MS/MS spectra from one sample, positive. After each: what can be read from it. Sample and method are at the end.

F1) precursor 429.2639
* m/z 109.065, y 14, id C7H9O+
* m/z 123.080, y 24, id C8H11O+
* m/z 125.060, y 32, id C7H9O2+
* m/z 145.101, y 37, id C11H13+
* m/z 151.076, y 21, id C9H11O2+
* m/z 163.112, y 90, id C11H15O+
* m/z 167.070, y 13, id C9H11O3+
* m/z 173.096, y 15, id C12H13O+
* m/z 181.122, y 62, id C11H17O2+
* m/z 189.127, y 12, id C13H17O+
* m/z 205.122, y 100, id C13H17O2+
* m/z 207.138, y 14, id C13H19O2+
* m/z 223.132, y 12, id C13H19O3+
* m/z 225.149, y 66, id C13H21O3+
Annotation: Tentative composition C26H37O5+. RT 477 s.

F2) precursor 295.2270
* m/z 81.070, y 25, id C6H9+
* m/z 93.070, y 24, id C7H9+
* m/z 95.086, y 21, id C7H11+
* m/z 107.086, y 21, id C8H11+
* m/z 109.101, y 16, id C8H13+
* m/z 119.086, y 19, id C9H11+
* m/z 121.101, y 20, id C9H13+
* m/z 133.102, y 18, id C10H13+
* m/z 151.112, y 32, id C10H15O+
* m/z 172.141, y 17
* m/z 235.133, y 19
* m/z 277.146, y 16
* m/z 277.217, y 75, id C18H29O2+ (loss of H2O)
* m/z 295.227, y 100, id C18H31O3+ precursor
Annotation: Ion C18H31O3+, likely [M+H]+ of C18H30O3; structure open. RT 477 s.

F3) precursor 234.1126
* m/z 100.039, y 17, id C4H6NO2+
* m/z 105.070, y 5, id C8H9+
* m/z 107.049, y 12, id C7H7O+
* m/z 117.070, y 8, id C9H9+
* m/z 135.081, y 79, id C9H11O+ (loss of C4H5NO2)
* m/z 145.065, y 13, id C10H9O+ (loss of C3H7NO2)
* m/z 145.101, y 18, id C11H13+ (loss of C2H3NO3)
* m/z 147.081, y 26, id C10H11O+ (loss of C3H5NO2)
* m/z 155.085, y 13, id C12H11+ (loss of CH5NO3)
* m/z 161.096, y 36, id C11H13O+ (loss of C2H3NO2)
* m/z 173.096, y 100, id C12H13O+ (loss of CH3NO2)
* m/z 188.092, y 6
* m/z 217.107, y 7
* m/z 234.113, y 79, id C13H16NO3+ precursor
Annotation: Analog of Metaxalone (Cc1cc(C)cc(OCC2CNC(=O)O2)c1); mass difference +12.0000, +C. Ion C13H16NO3+, neutral C13H15NO3. Treat the relationship as a lead only. RT 478 s.

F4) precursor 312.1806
* m/z 119.086, y 15, id C9H11+
* m/z 133.102, y 15, id C10H13+
* m/z 147.117, y 31, id C11H15+
* m/z 149.096, y 19, id C10H13O+
* m/z 151.075, y 26, id C9H11O2+
* m/z 161.060, y 16, id C10H9O2+
* m/z 175.112, y 28, id C12H15O+
* m/z 179.070, y 23, id C10H11O3+
* m/z 189.127, y 32, id C13H17O+
* m/z 217.122, y 77, id C14H17O2+ (loss of C2H9NO3)
* m/z 235.133, y 100, id C14H19O3+ (loss of C2H7NO2)
* m/z 277.144, y 48, id C16H21O4+ (loss of H2O + NH3)
* m/z 277.179, y 18
* m/z 295.154, y 30, id C16H23O5+ (loss of NH3)
Annotation: Ion C16H26NO5+, likely [M+NH4]+ of C16H22O5; structure open. RT 482 s.

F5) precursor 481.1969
* m/z 108.081, y 3
* m/z 150.091, y 100, id C9H12NO+
* m/z 270.076, y 6, id C15H12NO4+
* m/z 272.092, y 5, id C15H14NO4+
* m/z 284.092, y 12, id C16H14NO4+
* m/z 312.087, y 3
* m/z 326.103, y 9, id C18H16NO5+
* m/z 332.112, y 5
* m/z 344.114, y 12, id C18H18NO6+
* m/z 407.195, y 6
* m/z 421.177, y 7, id C24H25N2O5+ (loss of C2H4O2)
* m/z 431.161, y 6, id C25H23N2O5+ (loss of CH6O2)
* m/z 435.191, y 20, id C25H27N2O5+ (loss of CH2O2)
* m/z 463.184, y 9
Annotation: Ion C26H29N2O7+, likely [M+H]+ of C26H28N2O7; structure open. RT 485 s.

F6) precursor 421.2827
* m/z 79.055, y 7, id C6H7+
* m/z 81.070, y 9, id C6H9+
* m/z 91.054, y 9, id C7H7+
* m/z 93.070, y 10, id C7H9+
* m/z 94.065, y 39, id C6H8N+
* m/z 95.086, y 7, id C7H11+
* m/z 105.070, y 7, id C8H9+
* m/z 107.086, y 8, id C8H11+
* m/z 119.086, y 9, id C9H11+
* m/z 133.101, y 7, id C10H13+
* m/z 142.027, y 9, id C2H9NO4P+
* m/z 245.226, y 7, id C18H29+
* m/z 262.253, y 100, id C18H32N+
* m/z 280.264, y 13, id C18H34NO+
Annotation: Ion C20H42N2O5P+, likely [M+H]+ of C20H41N2O5P; structure open. Class: Organic phosphoric acids and derivatives. RT 489 s.
Ranked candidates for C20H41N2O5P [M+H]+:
16% CCCCCCCCCC=CCCC=CC(O)C(N)COP(=O)(O)OCCN (in silico)
84% none of these

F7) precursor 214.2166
* m/z 81.070, y 13, id C6H9+
* m/z 83.086, y 6, id C6H11+
* m/z 95.086, y 18, id C7H11+
* m/z 97.101, y 6, id C7H13+
* m/z 98.097, y 1, id C6H12N+
* m/z 100.112, y 2, id C6H14N+
* m/z 109.101, y 9, id C8H13+
* m/z 123.117, y 3
* m/z 137.133, y 1, id C10H17+ (loss of C3H11NO)
* m/z 169.170, y 1
* m/z 196.206, y 4, id C13H26N+ (loss of H2O)
* m/z 197.117, y 1
* m/z 197.189, y 1
* m/z 214.217, y 100, id C13H28NO+ precursor
Annotation: Ion C13H28NO+, likely [M+H]+ of C13H27NO; structure open. RT 493 s.
Ranked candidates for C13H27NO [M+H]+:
23% 2-aminotridec-4-en-1-ol, CCCCCCCCC=CCC(N)CO
13% 13-aminotridecan-2-one, CC(=O)CCCCCCCCCCCN
8% 11-(oxiran-2-yl)undecan-1-amine, NCCCCCCCCCCCC1CO1
56% none of these

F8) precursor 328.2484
* m/z 95.086, y 12, id C7H11+
* m/z 97.065, y 14, id C6H9O+
* m/z 113.096, y 15, id C7H13O+
* m/z 121.101, y 31, id C9H13+
* m/z 147.117, y 51, id C11H15+
* m/z 155.107, y 58, id C9H15O2+
* m/z 187.148, y 13
* m/z 205.159, y 50
* m/z 223.169, y 100, id C14H23O2+
* m/z 233.117, y 15
* m/z 265.180, y 11, id C16H25O3+ (loss of C2H9NO)
* m/z 283.191, y 60, id C16H27O4+ (loss of C2H7N)
* m/z 293.175, y 12
* m/z 311.149, y 12
Annotation: Ion C18H34NO4+, likely [M+NH4]+ of C18H30O4; structure open. RT 494 s.

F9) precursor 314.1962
* m/z 121.101, y 8, id C9H13+
* m/z 133.101, y 8, id C10H13+
* m/z 135.117, y 4, id C10H15+
* m/z 145.101, y 19, id C11H13+
* m/z 163.112, y 28, id C11H15O+
* m/z 173.133, y 43, id C13H17+
* m/z 179.107, y 3
* m/z 191.143, y 5, id C13H19O+
* m/z 195.102, y 4, id C11H15O3+
* m/z 201.128, y 7, id C14H17O+
* m/z 219.138, y 26, id C14H19O2+ (loss of C2H9NO3)
* m/z 223.133, y 7, id C13H19O3+ (loss of C3H9NO2)
* m/z 237.149, y 100, id C14H21O3+ (loss of C2H7NO2)
* m/z 297.170, y 6, id C16H25O5+ (loss of NH3)
Annotation: Ion formula C16H28NO5+; adduct and structure open. RT 495 s.

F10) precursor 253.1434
* m/z 85.029, y 100, id C4H5O2+
* m/z 119.086, y 23, id C9H11+
* m/z 125.096, y 20, id C8H13O+
* m/z 127.039, y 53, id C6H7O3+
* m/z 135.081, y 53, id C9H11O+
* m/z 137.096, y 21, id C9H13O+
* m/z 161.096, y 44, id C11H13O+ (loss of C3H8O3)
* m/z 167.107, y 44, id C10H15O2+ (loss of C4H6O2)
* m/z 179.107, y 44, id C11H15O2+ (loss of C3H6O2)
* m/z 193.123, y 30, id C12H17O2+ (loss of C2H4O2)
* m/z 195.101, y 21, id C11H15O3+ (loss of C3H6O)
* m/z 211.133, y 62, id C12H19O3+ (loss of C2H2O)
* m/z 235.133, y 17, id C14H19O3+ (loss of H2O)
* m/z 253.143, y 84, id C14H21O4+ precursor
Annotation: C14H21O4+ fits the precursor and fragments; [M+H]+ of C14H20O4. Structure not assigned. RT 495 s.

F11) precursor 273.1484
* m/z 81.070, y 3
* m/z 91.054, y 5, id C7H7+
* m/z 93.070, y 12, id C7H9+
* m/z 109.065, y 4, id C7H9O+
* m/z 121.065, y 3
* m/z 145.101, y 4
* m/z 149.060, y 100, id C9H9O2+
* m/z 189.091, y 3
* m/z 209.132, y 3
* m/z 211.112, y 4
* m/z 227.144, y 3
* m/z 237.128, y 8, id C17H17O+ (loss of 2 H2O)
* m/z 255.138, y 13, id C17H19O2+ (loss of H2O)
* m/z 273.149, y 96, id C17H21O3+ precursor
Annotation: Ion formula C17H21O3+; adduct and structure open. RT 500 s.

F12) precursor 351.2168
* m/z 81.070, y 3
* m/z 95.086, y 12, id C7H11+
* m/z 97.065, y 21, id C6H9O+
* m/z 113.096, y 42, id C7H13O+
* m/z 119.086, y 2
* m/z 121.065, y 5, id C8H9O+
* m/z 137.096, y 4
* m/z 149.096, y 2
* m/z 155.107, y 100, id C9H15O2+
* m/z 235.133, y 2
* m/z 315.197, y 2
* m/z 333.168, y 2
* m/z 333.207, y 2
* m/z 351.215, y 3, id C20H31O5+ precursor
Annotation: Ion formula C20H31O5+; adduct and structure open. RT 504 s.

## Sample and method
Source given for the study: Ocean Environmental Samples
Acquired on: Q Exactive
Sample: method: Q Exactive
Data set: 220420 EcoHABMBARI0421 EnvMetabOrbi
